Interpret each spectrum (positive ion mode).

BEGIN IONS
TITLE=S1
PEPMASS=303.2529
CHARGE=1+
57.0702 65 C4H9+
67.0545 13 C5H7+
69.0701 22 C5H9+
71.0857 55 C5H11+
81.0701 30 C6H9+
83.0857 11 C6H11+
85.1013 33 C6H13+
95.0857 53 C7H11+
97.1015 10 C7H13+
109.1014 25 C8H13+
123.1170 13 C9H15+
137.1329 10 C10H17+
211.2060 56 C14H27O+ loss of C3H8O3
285.2425 100 C17H33O3+ loss of H2O
END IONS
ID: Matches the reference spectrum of MG 14:0: C17H34O4, ion [M+H]+. The spectrum gives chain length, not branching or attachment site. RT 9.4 min. Collision energy 40.

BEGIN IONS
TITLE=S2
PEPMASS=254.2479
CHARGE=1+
55.0546 15 C4H7+
57.0702 18 C4H9+
69.0701 30 C5H9+
81.0701 13 C6H9+
83.0857 32 C6H11+
95.0857 12 C7H11+
97.0650 8 C6H9O+
97.1014 21 C7H13+
114.0915 9 C6H12NO+
121.1015 8 C9H13+
135.1170 11 C10H15+
219.2112 30 C16H27+ loss of H2O + NH3
237.2217 29 C16H29O+ loss of NH3
254.2480 100 precursor
END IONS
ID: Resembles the [M+H]+ spectrum of FA 22:1 amide (m/z 338.3417); the precursor differs by -C6H12. That gives C16H31NO ([M+H]+). Reads as C6H12 fewer (shorter chain). RT 9.4 min. Collision energy 40.

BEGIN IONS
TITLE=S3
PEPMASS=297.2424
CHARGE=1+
67.0545 51 C5H7+
69.0701 37 C5H9+
79.0544 28 C6H7+
81.0701 76 C6H9+
83.0857 31 C6H11+
93.0701 47 C7H9+
95.0857 68 C7H11+
107.0858 31 C8H11+
109.1015 33 C8H13+
121.1014 58 C9H13+
123.1172 33 C9H15+
135.1171 40 C10H15+
219.2112 100 C16H27+ loss of C2H6O3
237.2218 64 C16H29O+ loss of C2H4O2
END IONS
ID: Ion formula C18H33O3+; adduct and structure open. RT 9.3 min. Collision energy 40.

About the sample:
Organism: Mus musculus
Mass spectrometer: Thermo Q Exactive HF hybrid Orbitrap
Sample: material: brown adipose tissue; treatment: cold exposure 4 C; time: 2 days; method: positive mode, BEH C18; genotype: wild type
Study: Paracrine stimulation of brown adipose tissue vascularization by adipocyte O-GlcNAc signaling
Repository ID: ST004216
